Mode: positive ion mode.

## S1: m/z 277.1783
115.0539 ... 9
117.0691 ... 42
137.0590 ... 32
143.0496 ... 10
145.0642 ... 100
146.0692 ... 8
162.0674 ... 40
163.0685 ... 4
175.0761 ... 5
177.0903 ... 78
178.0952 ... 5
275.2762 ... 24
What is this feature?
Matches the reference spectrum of 6-Gingerol. Formula C17H26O4, ion [M+H-H2O]+, structure CCCCCC(O)CC(=O)CCc1ccc(O)c(OC)c1. Elutes at 5.7 min.
Peak assignments: 177.0903 = C11H13O2+; 175.0761 = C11H11O2+; 162.0674 = C10H10O2+•; 145.0642 = C10H9O+; 143.0496 = C10H7O+; 137.0590 = C8H9O2+; 117.0691 = C9H9+; 115.0539 = C9H7+

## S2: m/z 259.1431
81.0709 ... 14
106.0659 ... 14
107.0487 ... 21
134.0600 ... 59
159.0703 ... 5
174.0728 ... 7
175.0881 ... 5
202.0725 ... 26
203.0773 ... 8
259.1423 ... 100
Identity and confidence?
C15H19N2O2+; most likely C15H18N2O2 as [M+H]+. No structure assigned. (p = 0.92). Elutes at 5.1 min.
Peak assignments: 259.1423 = precursor; 202.0725 = C11H10N2O2+•; 134.0600 = C8H8NO+; 107.0487 = C7H7O+; 106.0659 = C7H8N+; 81.0709 = C6H9+

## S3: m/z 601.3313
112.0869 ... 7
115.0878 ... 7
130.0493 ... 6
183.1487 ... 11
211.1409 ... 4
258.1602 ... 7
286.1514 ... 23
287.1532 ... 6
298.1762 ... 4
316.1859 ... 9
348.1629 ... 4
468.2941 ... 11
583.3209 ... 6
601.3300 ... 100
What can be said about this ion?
C25H45N8O9+; most likely C25H44N8O9 as [M+H]+. No structure assigned. Likely class: Polypeptides. (p = 0.95). Elutes at 1.6 min.
Peak assignments: 601.3300 = precursor; 583.3209 = C25H43N8O8+ loss of H2O; 258.1602 = C15H20N3O+; 183.1487 = C10H19N2O+; 130.0493 = C5H8NO3+; 115.0878 = C5H11N2O+; 112.0869 = C5H10N3+

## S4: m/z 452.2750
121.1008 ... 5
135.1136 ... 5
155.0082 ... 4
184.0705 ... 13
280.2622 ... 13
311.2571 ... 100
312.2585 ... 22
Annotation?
Ion formula C21H43NO7P+; adduct and structure open. (p = 1.00). Elutes at 6.6 min.
Peak assignments: 311.2571 = C19H35O3+; 280.2622 = C18H34NO+; 121.1008 = C9H13+

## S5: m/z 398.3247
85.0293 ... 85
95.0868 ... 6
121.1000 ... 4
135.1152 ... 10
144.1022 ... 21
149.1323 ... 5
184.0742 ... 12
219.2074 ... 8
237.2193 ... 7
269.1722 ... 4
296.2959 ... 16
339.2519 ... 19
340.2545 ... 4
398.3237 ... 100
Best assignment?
Level 3: CAR 16:1 | C23H43NO4 | [M+H]+. Elutes at 7.0 min.
Peak assignments: 398.3237 = precursor; 339.2519 = C20H35O4+ loss of C3H9N; 296.2959 = C19H38NO+; 149.1323 = C11H17+; 144.1022 = C7H14NO2+; 121.1000 = C9H13+; 95.0868 = C7H11+; 85.0293 = C4H5O2+

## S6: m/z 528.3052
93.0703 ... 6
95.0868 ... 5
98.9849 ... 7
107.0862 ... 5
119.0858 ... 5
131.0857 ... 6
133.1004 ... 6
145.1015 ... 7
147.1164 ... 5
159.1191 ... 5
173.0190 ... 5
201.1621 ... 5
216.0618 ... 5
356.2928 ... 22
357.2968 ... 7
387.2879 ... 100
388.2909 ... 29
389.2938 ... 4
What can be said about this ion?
Level 3: LPE 22:5 | C27H46NO7P | [M+H]+. Elutes at 6.9 min.
Peak assignments: 387.2879 = C25H39O3+; 216.0618 = C5H15NO6P+; 147.1164 = C11H15+; 145.1015 = C11H13+; 133.1004 = C10H13+; 131.0857 = C10H11+; 119.0858 = C9H11+; 107.0862 = C8H11+; 98.9849 = H4O4P+; 95.0868 = C7H11+; 93.0703 = C7H9+

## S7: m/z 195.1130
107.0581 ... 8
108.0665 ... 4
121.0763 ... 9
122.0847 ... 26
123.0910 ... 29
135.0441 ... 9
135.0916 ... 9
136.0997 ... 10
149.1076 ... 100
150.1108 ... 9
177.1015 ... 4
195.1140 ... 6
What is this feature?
C10H15N2O2+; most likely C10H14N2O2 as [M+H]+. No structure assigned. (p = 0.96). Elutes at 3.2 min.
Chance of each structure for C10H14N2O2 [M+H]+: 4-(5,6-dimethylpyrazin-2-yl)butanoic acid, Cc1ncc(CCCC(=O)O)nc1C: 0.10; Cc1cnc(C)c(CCCC(=O)O)n1 (in silico): 0.07; Cc1cnc(CCCC(=O)O)c(C)n1 (in silico): 0.04; something else: 0.79
Peak assignments: 195.1140 = precursor; 177.1015 = C10H13N2O+ loss of H2O; 149.1076 = C9H13N2+ loss of CH2O2; 135.0916 = C8H11N2+ loss of C2H4O2; 135.0441 = C8H7O2+ loss of C2H8N2; 123.0910 = C7H11N2+ loss of C3H4O2; 122.0847 = C7H10N2+•; 121.0763 = C7H9N2+ loss of C3H6O2

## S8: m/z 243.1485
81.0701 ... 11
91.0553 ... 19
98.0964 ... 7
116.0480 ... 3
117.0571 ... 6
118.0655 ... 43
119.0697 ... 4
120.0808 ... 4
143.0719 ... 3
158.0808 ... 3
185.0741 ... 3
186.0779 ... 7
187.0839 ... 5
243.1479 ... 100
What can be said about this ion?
C15H19N2O+; most likely C15H18N2O as [M+H]+. No structure assigned. (p = 0.96). Elutes at 6.3 min.
Chance of each structure for C15H18N2O [M+H]+: CC(C)CCC1=NC(=Cc2ccccc2)C(=O)N1 (in silico): 0.10; something else: 0.90
Peak assignments: 243.1479 = precursor; 186.0779 = C11H10N2O+•; 120.0808 = C8H10N+; 118.0655 = C8H8N+; 117.0571 = C8H7N+•; 98.0964 = C6H12N+; 91.0553 = C7H7+; 81.0701 = C6H9+

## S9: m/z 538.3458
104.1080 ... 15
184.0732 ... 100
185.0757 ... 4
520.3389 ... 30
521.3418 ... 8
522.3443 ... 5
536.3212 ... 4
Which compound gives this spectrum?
C26H53NO8P+; most likely C26H52NO8P as [M+H]+. No structure assigned. (p = 0.95). Elutes at 6.0 min.
Peak assignments: 520.3389 = C26H51NO7P+ loss of H2O; 104.1080 = C5H14NO+

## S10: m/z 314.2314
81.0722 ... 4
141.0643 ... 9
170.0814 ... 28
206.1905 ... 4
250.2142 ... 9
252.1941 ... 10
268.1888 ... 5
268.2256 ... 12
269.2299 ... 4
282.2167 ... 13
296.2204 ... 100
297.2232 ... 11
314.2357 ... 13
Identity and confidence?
Ion formula C17H32NO4+; adduct and structure open. (p = 0.99). Elutes at 5.4 min.
Peak assignments: 314.2357 = precursor; 296.2204 = C17H30NO3+ loss of H2O; 268.2256 = C16H30NO2+ loss of CH2O2; 268.1888 = C15H26NO3+ loss of C2H6O; 252.1941 = C15H26NO2+ loss of C2H6O2; 206.1905 = C14H24N+; 170.0814 = C8H12NO3+

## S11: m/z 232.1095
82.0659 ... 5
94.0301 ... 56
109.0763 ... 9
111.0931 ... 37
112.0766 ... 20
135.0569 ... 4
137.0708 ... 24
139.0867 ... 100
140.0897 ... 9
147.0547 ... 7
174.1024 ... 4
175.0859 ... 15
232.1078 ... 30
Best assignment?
Ion formula C12H14N3O2+; adduct and structure open. (p = 0.98). Elutes at 3.2 min.
Peak assignments: 232.1078 = precursor; 175.0859 = C10H11N2O+ loss of C2H3NO; 174.1024 = C10H12N3+ loss of C2H2O2; 147.0547 = C8H7N2O+ loss of C4H7NO; 139.0867 = C7H11N2O+ loss of C5H3NO; 137.0708 = C7H9N2O+ loss of C5H5NO; 112.0766 = C6H10NO+; 109.0763 = C6H9N2+; 82.0659 = C5H8N+

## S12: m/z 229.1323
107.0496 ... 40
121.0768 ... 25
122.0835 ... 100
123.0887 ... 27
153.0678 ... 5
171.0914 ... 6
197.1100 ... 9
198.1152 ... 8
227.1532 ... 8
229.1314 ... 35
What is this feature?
C14H17N2O+; most likely C14H16N2O as [M+H]+. No structure assigned. (p = 0.98). Elutes at 4.5 min.
Peak assignments: 229.1314 = precursor; 171.0914 = C11H11N2+ loss of C3H6O; 122.0835 = C7H10N2+•; 121.0768 = C7H9N2+; 107.0496 = C7H7O+

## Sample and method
Source given for the study: food metagenome
MS platform: maXis
Study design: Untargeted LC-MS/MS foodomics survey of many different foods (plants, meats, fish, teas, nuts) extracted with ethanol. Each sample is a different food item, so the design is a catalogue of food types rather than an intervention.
Extract: ethanol
Method: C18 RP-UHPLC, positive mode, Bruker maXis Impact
Setting: food
Food type: Chicken_NS_as_to_part_roasted_broiled_or_baked_NS_as_to_skin_eaten
Material: broiler chicken
Project: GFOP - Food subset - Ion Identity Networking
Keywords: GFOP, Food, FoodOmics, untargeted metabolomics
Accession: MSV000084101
